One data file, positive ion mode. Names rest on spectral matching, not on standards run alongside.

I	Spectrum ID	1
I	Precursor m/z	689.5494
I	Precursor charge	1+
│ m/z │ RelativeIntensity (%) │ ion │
│ 123.1154 │ 5.1 │  │
│ 125.0601 │ 4.9 │ C7H9O2+ │
│ 147.1094 │ 5.5 │  │
│ 243.2915 │ 4.9 │  │
│ 264.1978 │ 6.6 │  │
│ 339.1804 │ 5.3 │  │
│ 461.3379 │ 51.5 │ C30H46NaO2+ │
│ 462.3476 │ 11.0 │ C30H47NaO2+• │
│ 687.4467 │ 5.6 │  │
│ 689.5511 │ 100.0 │ C44H74NaO4+ precursor │
-> Ion formula C44H74NaO4+; adduct and structure open. This ion alone may not settle the call. It comes off at 11.9 min.

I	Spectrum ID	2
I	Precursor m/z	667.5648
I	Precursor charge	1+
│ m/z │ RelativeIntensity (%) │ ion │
│ 161.1278 │ 5.9 │  │
│ 175.1475 │ 100.0 │ C13H19+ │
│ 176.1530 │ 14.4 │  │
│ 187.1488 │ 7.7 │ C14H19+ │
│ 189.1626 │ 8.4 │ C14H21+ │
│ 233.1813 │ 5.7 │  │
│ 421.3450 │ 34.5 │ C30H45O+ │
│ 422.3466 │ 15.5 │  │
│ 423.3599 │ 6.6 │ C30H47O+ │
│ 439.3486 │ 14.4 │  │
-> Ion formula C44H75O4+; adduct and structure open. It comes off at 11.9 min.

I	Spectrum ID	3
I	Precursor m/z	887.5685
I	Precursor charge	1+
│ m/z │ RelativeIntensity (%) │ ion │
│ 533.2543 │ 46.8 │ C33H33N4O3+ │
│ 534.2570 │ 16.3 │  │
│ 592.2678 │ 34.1 │ C37H38NO6+ │
│ 593.2748 │ 100.0 │ C35H37N4O5+ │
│ 594.2783 │ 35.4 │  │
│ 595.2816 │ 7.6 │  │
│ 869.5573 │ 18.9 │ C55H73N4O5+ (H2O lost) │
│ 870.5635 │ 12.0 │ C55H74N4O5+• │
│ 871.5640 │ 3.8 │  │
│ 887.5687 │ 56.1 │ C55H75N4O6+ precursor │
-> C55H75N4O6+; most likely C55H74N4O6 as [M+H]+. No structure assigned. Class: Tetrapyrroles and derivatives. It comes off at 10.2 min.

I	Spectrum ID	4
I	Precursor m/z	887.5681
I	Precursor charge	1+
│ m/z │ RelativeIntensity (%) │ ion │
│ 533.2527 │ 56.6 │ C33H33N4O3+ │
│ 534.2575 │ 16.3 │  │
│ 535.2572 │ 3.1 │  │
│ 592.2672 │ 32.7 │ C37H38NO6+ │
│ 593.2736 │ 100.0 │ C35H37N4O5+ │
│ 594.2776 │ 32.8 │  │
│ 595.2784 │ 8.2 │  │
│ 869.5599 │ 3.3 │  │
│ 885.5540 │ 8.9 │  │
│ 887.5673 │ 65.3 │ C55H75N4O6+ precursor │
-> C55H75N4O6+; most likely C55H74N4O6 as [M+H]+. No structure assigned. It comes off at 10.2 min.

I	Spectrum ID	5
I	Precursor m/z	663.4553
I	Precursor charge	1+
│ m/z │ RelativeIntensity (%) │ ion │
│ 383.1373 │ 13.4 │  │
│ 439.2021 │ 37.7 │ C26H32O4P+ │
│ 440.2039 │ 12.9 │  │
│ 495.2660 │ 100.0 │ C30H40O4P+ │
│ 496.2690 │ 25.2 │  │
│ 497.2692 │ 7.6 │  │
│ 551.3282 │ 59.8 │ C34H48O4P+ │
│ 552.3317 │ 15.7 │  │
│ 607.3932 │ 19.8 │ C38H56O4P+ (C4H8 lost) │
│ 608.3993 │ 8.9 │  │
-> Neutral formula C42H63O4P ([M+H]+); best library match Tris(2,4-di-tert-butylphenyl)phosphate, SMILES CC(C)(C)c1ccc(OP(=O)(Oc2ccc(C(C)(C)C)cc2C(C)(C)C)Oc2ccc(C(C)(C)C)cc2C(C)(C)C)c(C(C)(C)C)c1. It comes off at 10.3 min.

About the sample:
Organism or sample type: Atta texana
Instrument: maXis
Sample metadata: setting: fungus garden layer D; method: C18 reversed phase LC, maXis Q-TOF, ESI positive; extract: dichloromethane-methanol (2:1); material: fungus garden
Title: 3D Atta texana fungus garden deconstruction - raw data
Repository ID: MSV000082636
